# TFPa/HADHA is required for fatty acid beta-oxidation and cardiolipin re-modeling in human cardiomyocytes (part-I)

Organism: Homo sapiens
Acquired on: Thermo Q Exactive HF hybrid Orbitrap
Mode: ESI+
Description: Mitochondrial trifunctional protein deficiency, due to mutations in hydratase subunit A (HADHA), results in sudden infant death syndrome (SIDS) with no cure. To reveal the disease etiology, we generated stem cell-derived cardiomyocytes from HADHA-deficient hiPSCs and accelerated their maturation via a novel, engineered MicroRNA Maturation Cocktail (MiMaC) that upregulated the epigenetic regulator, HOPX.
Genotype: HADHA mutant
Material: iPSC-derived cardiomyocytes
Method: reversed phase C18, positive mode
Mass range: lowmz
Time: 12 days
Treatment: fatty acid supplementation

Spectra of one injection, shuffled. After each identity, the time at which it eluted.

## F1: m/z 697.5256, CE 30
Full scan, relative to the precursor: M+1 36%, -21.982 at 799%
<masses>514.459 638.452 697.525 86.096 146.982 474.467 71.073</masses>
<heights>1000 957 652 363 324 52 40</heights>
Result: [M+Na]+ of SM 32:1;O2, C37H75N2O6P. Confidence 0.97. Retention 4.06 min.
Fragment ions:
697.525 C37H75N2NaO6P+ precursor
638.452 C34H66NNaO6P+
514.459 C32H61NNaO2+
474.467 C32H60NO+
146.982 C2H5NaO4P+
86.096 C5H12N+

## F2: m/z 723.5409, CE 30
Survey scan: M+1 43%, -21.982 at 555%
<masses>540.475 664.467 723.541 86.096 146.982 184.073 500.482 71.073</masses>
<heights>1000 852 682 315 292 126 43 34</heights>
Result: [M+Na]+ of SM 34:2;O2, C39H77N2O6P. Confidence 0.98. Retention 4.14 min.
Fragment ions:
723.541 C39H77N2NaO6P+ precursor
664.467 C36H68NNaO6P+
540.475 C34H63NNaO2+
500.482 C34H62NO+
146.982 C2H5NaO4P+
86.096 C5H12N+

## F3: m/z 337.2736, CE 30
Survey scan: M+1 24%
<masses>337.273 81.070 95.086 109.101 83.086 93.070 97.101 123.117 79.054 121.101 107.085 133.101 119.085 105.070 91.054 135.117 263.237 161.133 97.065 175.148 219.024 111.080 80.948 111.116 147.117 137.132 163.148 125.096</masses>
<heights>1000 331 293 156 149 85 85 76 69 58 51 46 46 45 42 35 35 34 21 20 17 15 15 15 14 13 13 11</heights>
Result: Composition C21H37O3+; not identified further. Confidence 1.00. Retention 3.88 min.
Fragment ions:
337.273 C21H37O3+ precursor
263.237 C18H31O+
175.148 C13H19+
161.133 C12H17+
147.117 C11H15+
135.117 C10H15+
133.101 C10H13+
123.117 C9H15+
121.101 C9H13+
119.085 C9H11+
111.116 C8H15+
111.080 C7H11O+
109.101 C8H13+
107.085 C8H11+
105.070 C8H9+
97.101 C7H13+
97.065 C6H9O+
95.086 C7H11+
93.070 C7H9+
91.054 C7H7+
83.086 C6H11+
81.070 C6H9+
79.054 C6H7+

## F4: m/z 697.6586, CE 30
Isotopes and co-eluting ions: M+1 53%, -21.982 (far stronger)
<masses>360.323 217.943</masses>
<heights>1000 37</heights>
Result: Composition C44H86N2NaO2+; not identified further. Another ion of the same compound would help confirm this. Confidence 0.97. Retention 3.64 min.
Fragment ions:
360.323 C22H43NNaO+

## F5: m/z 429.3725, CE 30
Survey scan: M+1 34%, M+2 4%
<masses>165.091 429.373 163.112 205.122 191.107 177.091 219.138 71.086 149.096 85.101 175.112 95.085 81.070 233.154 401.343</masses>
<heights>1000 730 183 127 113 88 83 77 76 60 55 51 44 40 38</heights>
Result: Composition C29H49O2+; not identified further. Likely class: Prenol lipids. Confidence 0.99. Retention 4.24 min.
Fragment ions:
429.373 C29H49O2+ precursor
219.138 C14H19O2+
205.122 C13H17O2+
191.107 C12H15O2+
177.091 C11H13O2+
175.112 C12H15O+
165.091 C10H13O2+
163.112 C11H15O+
149.096 C10H13O+
95.085 C7H11+
85.101 C6H13+
81.070 C6H9+
71.086 C5H11+

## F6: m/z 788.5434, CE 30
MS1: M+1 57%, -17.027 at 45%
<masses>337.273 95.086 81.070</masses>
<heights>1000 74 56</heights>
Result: Composition C42H79NO10P+; not identified further. Likely class: Glycerophospholipids. Confidence 0.96. Retention 3.89 min.
Fragment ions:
337.273 C21H37O3+
95.086 C7H11+
81.070 C6H9+

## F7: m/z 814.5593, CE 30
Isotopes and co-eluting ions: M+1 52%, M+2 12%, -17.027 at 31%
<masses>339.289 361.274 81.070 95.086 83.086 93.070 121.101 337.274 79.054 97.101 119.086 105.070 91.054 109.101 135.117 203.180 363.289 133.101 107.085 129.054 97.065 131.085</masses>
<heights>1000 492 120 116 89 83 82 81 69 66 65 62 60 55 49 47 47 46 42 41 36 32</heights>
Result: Best ion formula, uncertain: C44H81NO10P+. Retention 4.15 min.
Fragment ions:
363.289 C23H39O3+
361.274 C23H37O3+
339.289 C21H39O3+
337.274 C21H37O3+
203.180 C15H23+
135.117 C10H15+
133.101 C10H13+
129.054 C6H9O3+
121.101 C9H13+
119.086 C9H11+
109.101 C8H13+
107.085 C8H11+
105.070 C8H9+
97.101 C7H13+
95.086 C7H11+
93.070 C7H9+
91.054 C7H7+
83.086 C6H11+
81.070 C6H9+
79.054 C6H7+

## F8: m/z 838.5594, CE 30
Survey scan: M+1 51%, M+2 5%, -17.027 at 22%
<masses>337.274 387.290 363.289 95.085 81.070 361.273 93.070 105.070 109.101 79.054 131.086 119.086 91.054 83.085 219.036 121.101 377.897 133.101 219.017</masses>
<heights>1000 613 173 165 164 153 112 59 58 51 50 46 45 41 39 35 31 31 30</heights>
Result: Composition C46H81NO10P+; not identified further. Likely class: Glycerophospholipids. Confidence 0.94. Retention 4.01 min.
Fragment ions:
387.290 C25H39O3+
363.289 C23H39O3+
361.273 C23H37O3+
337.274 C21H37O3+
131.086 C10H11+
119.086 C9H11+
109.101 C8H13+
105.070 C8H9+
95.085 C7H11+
93.070 C7H9+
91.054 C7H7+
83.085 C6H11+
81.070 C6H9+
79.054 C6H7+

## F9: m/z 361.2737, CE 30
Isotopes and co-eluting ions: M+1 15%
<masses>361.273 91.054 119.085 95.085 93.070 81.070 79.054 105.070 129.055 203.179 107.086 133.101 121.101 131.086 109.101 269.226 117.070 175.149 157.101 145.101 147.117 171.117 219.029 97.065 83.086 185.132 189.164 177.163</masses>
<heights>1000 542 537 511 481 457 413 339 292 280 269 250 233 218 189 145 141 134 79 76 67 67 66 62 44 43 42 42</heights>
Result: Composition C23H37O3+; not identified further. Confidence 1.00. Retention 3.85 min.
Fragment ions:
361.273 C23H37O3+ precursor
269.226 C20H29+
203.179 C15H23+
189.164 C14H21+
185.132 C14H17+
177.163 C13H21+
171.117 C13H15+
157.101 C12H13+
147.117 C11H15+
145.101 C11H13+
133.101 C10H13+
131.086 C10H11+
129.055 C6H9O3+
121.101 C9H13+
119.085 C9H11+
117.070 C9H9+
109.101 C8H13+
107.086 C8H11+
105.070 C8H9+
97.065 C6H9O+
95.085 C7H11+
93.070 C7H9+
91.054 C7H7+
83.086 C6H11+
81.070 C6H9+
79.054 C6H7+

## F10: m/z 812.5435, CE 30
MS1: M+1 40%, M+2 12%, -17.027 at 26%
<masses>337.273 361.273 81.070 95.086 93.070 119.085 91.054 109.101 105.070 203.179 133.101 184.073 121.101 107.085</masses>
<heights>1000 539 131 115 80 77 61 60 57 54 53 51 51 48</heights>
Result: Best ion formula, uncertain: C44H79NO10P+. Retention 3.83 min.
Fragment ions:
361.273 C23H37O3+
337.273 C21H37O3+
203.179 C15H23+
184.073 C5H15NO4P+
133.101 C10H13+
121.101 C9H13+
119.085 C9H11+
109.101 C8H13+
107.085 C8H11+
105.070 C8H9+
95.086 C7H11+
93.070 C7H9+
91.054 C7H7+
81.070 C6H9+

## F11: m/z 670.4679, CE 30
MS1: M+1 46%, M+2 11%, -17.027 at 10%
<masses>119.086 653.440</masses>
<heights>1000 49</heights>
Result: Best ion formula, uncertain: C40H64NO7+. Confidence 0.77. Retention 4.12 min.
Fragment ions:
653.440 C40H61O7+
119.086 C9H11+

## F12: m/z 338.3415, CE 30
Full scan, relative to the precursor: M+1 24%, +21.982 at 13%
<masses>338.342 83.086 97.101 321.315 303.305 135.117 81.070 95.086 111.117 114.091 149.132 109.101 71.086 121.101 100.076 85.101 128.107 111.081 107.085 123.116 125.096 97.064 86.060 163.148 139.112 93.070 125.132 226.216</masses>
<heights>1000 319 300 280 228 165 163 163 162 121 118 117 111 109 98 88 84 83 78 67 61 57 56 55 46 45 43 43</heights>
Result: Composition C22H44NO+; not identified further. May be an in-source fragment. Confidence 1.00. Retention 3.66 min.
Fragment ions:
338.342 C22H44NO+ precursor
321.315 C22H41O+
303.305 C22H39+
226.216 C14H28NO+
163.148 C12H19+
149.132 C11H17+
139.112 C9H15O+
135.117 C10H15+
128.107 C7H14NO+
125.132 C9H17+
125.096 C8H13O+
123.116 C9H15+
121.101 C9H13+
114.091 C6H12NO+
111.117 C8H15+
111.081 C7H11O+
109.101 C8H13+
107.085 C8H11+
100.076 C5H10NO+
97.101 C7H13+
97.064 C6H9O+
95.086 C7H11+
93.070 C7H9+
86.060 C4H8NO+
85.101 C6H13+
83.086 C6H11+
81.070 C6H9+
71.086 C5H11+

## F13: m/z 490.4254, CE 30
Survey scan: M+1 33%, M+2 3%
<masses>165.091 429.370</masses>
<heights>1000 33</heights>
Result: Composition C31H56NO3+; not identified further. Likely class: Prenol lipids. Confidence 0.96. Retention 3.39 min.
Fragment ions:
165.091 C10H13O2+

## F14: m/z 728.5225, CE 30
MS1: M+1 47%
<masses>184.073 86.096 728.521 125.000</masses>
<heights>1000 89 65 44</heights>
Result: [M+H]+ of PC 32:3, C40H74NO8P. Confidence 0.97. Retention 4.28 min.
Fragment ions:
728.521 C40H75NO8P+ precursor
184.073 C5H15NO4P+
125.000 C2H6O4P+
86.096 C5H12N+

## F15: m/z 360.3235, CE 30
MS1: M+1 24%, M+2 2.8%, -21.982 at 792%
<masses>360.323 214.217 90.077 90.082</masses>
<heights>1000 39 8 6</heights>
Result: [M+Na]+ of FA 22:1 amide, C22H43NO. Another ion of the same compound would help confirm this. Confidence 0.93. Retention 3.67 min.
Fragment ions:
360.323 C22H43NNaO+ precursor
214.217 C13H28NO+

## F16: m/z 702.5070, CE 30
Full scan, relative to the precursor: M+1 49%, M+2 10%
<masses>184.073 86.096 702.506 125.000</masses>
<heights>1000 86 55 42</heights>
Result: Likely formula C38H72NO8P ([M+H]+, ion C38H73NO8P+). Likely class: Glycerophospholipids. Confidence 0.99. Retention 4.07 min.
Fragment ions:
702.506 C38H73NO8P+ precursor
184.073 C5H15NO4P+
125.000 C2H6O4P+
86.096 C5H12N+

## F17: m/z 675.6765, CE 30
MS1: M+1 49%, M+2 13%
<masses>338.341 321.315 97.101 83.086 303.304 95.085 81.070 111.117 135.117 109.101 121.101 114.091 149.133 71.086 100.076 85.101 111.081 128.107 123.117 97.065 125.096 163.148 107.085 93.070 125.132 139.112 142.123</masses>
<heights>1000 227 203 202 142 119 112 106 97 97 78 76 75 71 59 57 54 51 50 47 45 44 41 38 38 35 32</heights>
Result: Composition C44H87N2O2+; not identified further. Likely class: Fatty Acyls. Confidence 0.99. Retention 3.63 min.
Fragment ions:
338.341 C22H44NO+
321.315 C22H41O+
303.304 C22H39+
163.148 C12H19+
149.133 C11H17+
135.117 C10H15+
128.107 C7H14NO+
125.096 C8H13O+
123.117 C9H15+
121.101 C9H13+
114.091 C6H12NO+
111.117 C8H15+
111.081 C7H11O+
109.101 C8H13+
107.085 C8H11+
100.076 C5H10NO+
97.101 C7H13+
97.065 C6H9O+
95.085 C7H11+
85.101 C6H13+
83.086 C6H11+
81.070 C6H9+
71.086 C5H11+

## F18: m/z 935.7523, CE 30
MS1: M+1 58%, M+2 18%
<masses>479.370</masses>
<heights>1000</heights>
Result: Best ion formula, uncertain: C54H104NaO10+. Retention 4.19 min.
Fragment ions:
479.370 C27H52NaO5+

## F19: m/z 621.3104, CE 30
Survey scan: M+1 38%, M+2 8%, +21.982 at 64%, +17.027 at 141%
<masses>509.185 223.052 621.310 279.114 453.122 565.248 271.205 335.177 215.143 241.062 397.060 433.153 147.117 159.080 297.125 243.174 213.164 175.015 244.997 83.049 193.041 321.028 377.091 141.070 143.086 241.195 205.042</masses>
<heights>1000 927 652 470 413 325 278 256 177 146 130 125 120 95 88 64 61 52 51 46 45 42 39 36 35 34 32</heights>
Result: Likely formula C33H50O7P2 ([M+H]+, ion C33H51O7P2+). Likely class: Benzene and substituted derivatives. Confidence 0.96. Retention 3.58 min.
Fragment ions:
621.310 C33H51O7P2+ precursor
565.248 C29H43O7P2+
509.185 C25H35O7P2+
453.122 C21H27O7P2+
433.153 C19H31O7P2+
397.060 C17H19O7P2+
335.177 C19H28O3P+
297.125 C15H22O4P+
279.114 C15H20O3P+
271.205 C19H27O+
244.997 C5H11O7P2+
243.174 C17H23O+
241.062 C11H14O4P+
223.052 C11H12O3P+
215.143 C15H19O+
213.164 C16H21+
175.015 C6H8O4P+
159.080 C11H11O+
147.117 C11H15+
83.049 C5H7O+
Chance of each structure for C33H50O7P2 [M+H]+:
CC(C)(C)c1ccc(OP2OCC3(CO2)COP(=O)(Oc2ccc(C(C)(C)C)cc2C(C)(C)C)OC3)c(C(C)(C)C)c1, p=0.30
CC(C)(C)c1ccc(OP2(=O)OCC3(CO2)COP(=O)(c2ccc(C(C)(C)C)cc2C(C)(C)C)OC3)c(C(C)(C)C)c1 (in silico), p=0.04
something else, p=0.66
